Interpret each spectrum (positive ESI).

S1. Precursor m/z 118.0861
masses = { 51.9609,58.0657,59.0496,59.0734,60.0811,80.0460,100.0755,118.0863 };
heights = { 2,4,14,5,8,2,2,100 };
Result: Composition C5H12NO2+; not identified further. Estimated probability 1.00. Elutes at 747 s.
Peak formulas, by exact mass: 58.0657 = C3H8N+; 59.0496 = C3H7O+; 60.0811 = C3H10N+; 100.0755 = C5H10NO+; 118.0863 = C5H12NO2+ precursor

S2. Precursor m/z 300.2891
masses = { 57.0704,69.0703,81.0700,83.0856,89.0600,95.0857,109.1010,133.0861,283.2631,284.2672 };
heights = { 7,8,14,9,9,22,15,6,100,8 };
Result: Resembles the [M+H]+ spectrum of Heptadecanoyl Ethanolamide (CCCCCCCCCCCCCCCCC(=O)NCCO, m/z 314.3054); the precursor differs by -CH2. So [M+H]+ of C18H37NO2. Reads as one CH2 fewer (demethylated form or lower homolog). The scaffold is a hypothesis. Elutes at 160 s.
Peak formulas, by exact mass: 57.0704 = C4H9+; 69.0703 = C5H9+; 81.0700 = C6H9+; 83.0856 = C6H11+; 95.0857 = C7H11+; 109.1010 = C8H13+; 283.2631 = C18H35O2+

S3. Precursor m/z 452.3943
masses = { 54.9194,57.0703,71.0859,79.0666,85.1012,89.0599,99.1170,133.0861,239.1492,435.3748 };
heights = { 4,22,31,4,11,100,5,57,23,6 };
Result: Ion C24H54NO6+, likely [M+NH4]+ of C24H50O6; structure open. Class: Organooxygen compounds. Estimated probability 0.99. Elutes at 647 s.
Structure candidates for C24H50O6 [M+NH4]+, most likely first: CCCCCCCCCCCCCCOCCOCCOCCOCCOCCO (52%); other (48%)
Peak formulas, by exact mass: 57.0703 = C4H9+; 71.0859 = C5H11+; 85.1012 = C6H13+; 99.1170 = C7H15+; 239.1492 = C10H23O6+

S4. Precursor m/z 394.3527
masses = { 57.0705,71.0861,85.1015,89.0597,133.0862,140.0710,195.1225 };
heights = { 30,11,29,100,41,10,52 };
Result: Ion C21H48NO5+, likely [M+NH4]+ of C21H44O5; structure open. Class: Organooxygen compounds. Estimated probability 0.96. Elutes at 164 s.
Structure candidates for C21H44O5 [M+NH4]+, most likely first: 2-[2-[2-(2-tridecoxyethoxy)ethoxy]ethoxy]ethanol, CCCCCCCCCCCCCOCCOCCOCCOCCO (30%); 2-[2-[2-[2-(11-methyldodecoxy)ethoxy]ethoxy]ethoxy]ethanol, CC(C)CCCCCCCCCCOCCOCCOCCOCCO (5%); other (65%)
Peak formulas, by exact mass: 57.0705 = C4H9+; 71.0861 = C5H11+; 85.1015 = C6H13+; 195.1225 = C8H19O5+

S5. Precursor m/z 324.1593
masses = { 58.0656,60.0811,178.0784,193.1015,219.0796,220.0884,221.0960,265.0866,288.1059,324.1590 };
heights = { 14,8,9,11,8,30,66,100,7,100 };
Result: Composition C20H22NO3+; not identified further. Estimated probability 1.00. Elutes at 597 s.
Peak formulas, by exact mass: 58.0656 = C3H8N+; 60.0811 = C3H10N+; 193.1015 = C15H13+; 219.0796 = C16H11O+; 221.0960 = C16H13O+; 265.0866 = C17H13O3+; 324.1590 = C20H22NO3+ precursor

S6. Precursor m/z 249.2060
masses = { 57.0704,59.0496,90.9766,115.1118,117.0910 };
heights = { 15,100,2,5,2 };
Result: Ion C13H29O4+, likely [M+H]+ of C13H28O4; structure open. Class: Organooxygen compounds. Estimated probability 0.99. Elutes at 620 s.
Structure candidates for C13H28O4 [M+H]+, most likely first: Tri(propylene glycol) butyl ether, CCCCOCC(C)OCC(C)OCC(C)O (11%); 2-[2-(2-butoxypropoxy)propoxy]propan-1-ol, CCCCOC(C)COC(C)COC(C)CO (4%); 3-[3-(3-butoxypropoxy)propoxy]propan-1-ol, CCCCOCCCOCCCOCCCO (3%); other (82%)
Peak formulas, by exact mass: 57.0704 = C4H9+; 59.0496 = C3H7O+; 115.1118 = C7H15O+

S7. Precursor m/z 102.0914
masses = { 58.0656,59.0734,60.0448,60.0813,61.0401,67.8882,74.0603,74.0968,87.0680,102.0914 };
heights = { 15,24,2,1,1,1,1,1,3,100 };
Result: Composition C5H12NO+; not identified further. Class: Organonitrogen compounds. Estimated probability 0.97. Elutes at 206 s.
Peak formulas, by exact mass: 58.0656 = C3H8N+; 60.0448 = C2H6NO+; 60.0813 = C3H10N+; 102.0914 = C5H12NO+ precursor

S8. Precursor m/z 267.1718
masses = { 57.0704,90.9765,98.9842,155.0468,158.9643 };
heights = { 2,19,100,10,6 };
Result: Tributyl phosphate, CCCCOP(=O)(OCCCC)OCCCC; C12H27O4P, [M+H]+. No standard was run. Class: Organic phosphoric acids and derivatives. Estimated probability 0.92. Elutes at 152 s.
Structure candidates for C12H27O4P [M+H]+, most likely first: Tributyl phosphate, CCCCOP(=O)(OCCCC)OCCCC (92%); other (8%)
Peak formulas, by exact mass: 98.9842 = H4O4P+; 155.0468 = C4H12O4P+

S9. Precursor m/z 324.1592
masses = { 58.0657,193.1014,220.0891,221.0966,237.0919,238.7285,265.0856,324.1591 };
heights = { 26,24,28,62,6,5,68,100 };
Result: Composition C20H22NO3+; not identified further. Estimated probability 1.00. Elutes at 117 s.
Peak formulas, by exact mass: 58.0657 = C3H8N+; 193.1014 = C15H13+; 221.0966 = C16H13O+; 237.0919 = C16H13O2+; 265.0856 = C17H13O3+; 324.1591 = C20H22NO3+ precursor

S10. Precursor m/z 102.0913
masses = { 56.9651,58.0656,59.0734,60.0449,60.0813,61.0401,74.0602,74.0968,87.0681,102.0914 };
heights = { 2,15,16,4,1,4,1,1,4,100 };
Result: Composition C5H12NO+; not identified further. Class: Organonitrogen compounds. Estimated probability 0.97. Elutes at 679 s.
Peak formulas, by exact mass: 58.0656 = C3H8N+; 60.0449 = C2H6NO+; 60.0813 = C3H10N+; 74.0602 = C3H8NO+; 74.0968 = C4H12N+; 102.0914 = C5H12NO+ precursor

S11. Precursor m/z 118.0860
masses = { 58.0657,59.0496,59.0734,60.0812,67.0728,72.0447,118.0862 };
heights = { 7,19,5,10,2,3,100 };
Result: Composition C5H12NO2+; not identified further. Estimated probability 1.00. Elutes at 717 s.
Peak formulas, by exact mass: 58.0657 = C3H8N+; 59.0496 = C3H7O+; 60.0812 = C3H10N+; 72.0447 = C3H6NO+; 118.0862 = C5H12NO2+ precursor

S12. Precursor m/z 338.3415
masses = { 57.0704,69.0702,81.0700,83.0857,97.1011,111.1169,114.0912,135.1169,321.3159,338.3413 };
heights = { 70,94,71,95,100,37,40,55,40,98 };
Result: Ion formula probably C22H44NO+. Estimated probability 0.80. Elutes at 163 s.
Peak formulas, by exact mass: 57.0704 = C4H9+; 69.0702 = C5H9+; 81.0700 = C6H9+; 83.0857 = C6H11+; 97.1011 = C7H13+; 111.1169 = C8H15+; 114.0912 = C6H12NO+; 135.1169 = C10H15+; 321.3159 = C22H41O+; 338.3413 = C22H44NO+ precursor

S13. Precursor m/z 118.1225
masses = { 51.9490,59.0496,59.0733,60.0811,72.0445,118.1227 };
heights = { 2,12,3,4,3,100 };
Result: Composition C6H16NO+; not identified further. Class: Organonitrogen compounds. Estimated probability 1.00. Elutes at 805 s.
Structure candidates, most likely first: 2-methylcholine, CC(O)C[N+](C)(C)C as [M]+ (30%); 3-hydroxypropyl(trimethyl)azanium, C[N+](C)(C)CCCO as [M]+ (19%); 2-(propylamino)propan-2-ol, CCCNC(C)(C)O as [M+H]+ (3%); other (48%)
Peak formulas, by exact mass: 59.0496 = C3H7O+; 60.0811 = C3H10N+; 118.1227 = C6H16NO+ precursor

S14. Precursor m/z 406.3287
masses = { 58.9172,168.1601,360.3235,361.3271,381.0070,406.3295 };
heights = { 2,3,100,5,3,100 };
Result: Composition C23H45NNaO3+; not identified further. This ion alone may not settle the call. Estimated probability 0.97. Elutes at 170 s.
Peak formulas, by exact mass: 360.3235 = C22H43NNaO+; 406.3295 = C23H45NNaO3+ precursor

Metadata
Acquired on: Q Exactive
Study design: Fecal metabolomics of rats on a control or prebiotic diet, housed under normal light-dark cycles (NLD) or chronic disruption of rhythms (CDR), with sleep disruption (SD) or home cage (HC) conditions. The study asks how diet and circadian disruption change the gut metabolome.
Run type: blank
Data set: ONR Primary - Rat - fecal
